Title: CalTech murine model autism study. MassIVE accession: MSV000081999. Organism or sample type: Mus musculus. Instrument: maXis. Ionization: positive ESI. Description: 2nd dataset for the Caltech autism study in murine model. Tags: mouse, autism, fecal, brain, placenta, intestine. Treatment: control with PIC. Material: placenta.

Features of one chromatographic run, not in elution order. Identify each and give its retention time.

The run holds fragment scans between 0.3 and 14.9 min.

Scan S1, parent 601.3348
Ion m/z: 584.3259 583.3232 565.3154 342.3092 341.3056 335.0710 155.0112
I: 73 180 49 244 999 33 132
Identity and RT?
Fragment formulas: 583.3232 C27H52O11P+, 341.3056 C21H41O3+, 155.0112 C3H8O5P+. [M+H]+ of LPI 18:0, C27H53O12P. It comes off at 8.99 min.

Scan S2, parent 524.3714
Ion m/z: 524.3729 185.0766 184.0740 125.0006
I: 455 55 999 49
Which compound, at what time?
Fragment formulas: 184.0740 C5H15NO4P+, 125.0006 C2H6O4P+. Composition C26H55NO7P+; not identified further. Likely class: Glycerophospholipids. It comes off at 8.88 min.

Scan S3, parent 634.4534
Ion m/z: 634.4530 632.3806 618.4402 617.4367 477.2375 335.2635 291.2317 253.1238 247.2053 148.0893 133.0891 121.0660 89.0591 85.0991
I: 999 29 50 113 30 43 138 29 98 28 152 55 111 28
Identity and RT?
Fragments: 291.2317 C19H31O2+, 89.0591 C4H9O2+. Composition C33H64NO10+; not identified further. Likely class: Phenol ethers. It comes off at 8.98 min.

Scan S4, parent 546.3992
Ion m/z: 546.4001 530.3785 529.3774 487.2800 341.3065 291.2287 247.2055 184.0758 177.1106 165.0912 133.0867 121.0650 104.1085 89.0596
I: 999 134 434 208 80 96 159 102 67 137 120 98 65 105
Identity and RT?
Peaks explained: 529.3774 C29H53O8+, 247.2055 C17H27O+, 165.0912 C10H13O2+. Composition C29H56NO8+; not identified further. It comes off at 9.00 min.

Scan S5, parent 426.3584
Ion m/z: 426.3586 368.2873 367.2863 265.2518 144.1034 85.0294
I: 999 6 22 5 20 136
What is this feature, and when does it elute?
Fragment formulas: 367.2863 C22H39O4+, 144.1034 C7H14NO2+, 85.0294 C4H5O2+. acylcarnitine; CAR 18:1; C25H47NO4; [M+H]+. It comes off at 8.75 min.

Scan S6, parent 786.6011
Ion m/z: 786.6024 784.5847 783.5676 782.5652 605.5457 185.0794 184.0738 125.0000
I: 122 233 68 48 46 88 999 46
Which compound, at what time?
Main product ions: 184.0738 C5H15NO4P+, 125.0000 C2H6O4P+. [M+H]+ of PC 36:2, C44H84NO8P (rule-based lipid annotation). It comes off at 9.90 min.

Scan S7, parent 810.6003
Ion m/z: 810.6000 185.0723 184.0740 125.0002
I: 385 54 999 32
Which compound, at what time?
[M+H]+ of PC 38:4, C46H84NO8P (rule-based lipid annotation). It comes off at 8.81 min.

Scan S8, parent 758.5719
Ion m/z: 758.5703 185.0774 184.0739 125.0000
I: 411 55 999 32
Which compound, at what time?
Fragments are those of a phosphatidylcholine. Mass fits PC 34:2, C42H80NO8P, as [M+H]+. It comes off at 9.45 min.

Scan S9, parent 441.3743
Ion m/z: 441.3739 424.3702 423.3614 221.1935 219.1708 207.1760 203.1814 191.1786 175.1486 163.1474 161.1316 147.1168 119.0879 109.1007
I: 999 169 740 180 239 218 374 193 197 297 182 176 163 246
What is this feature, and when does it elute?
Assigned ions: 423.3614 C30H47O+, 203.1814 C15H23+. Composition C30H49O2+; not identified further. Likely class: Prenol lipids. It comes off at 9.18 min.
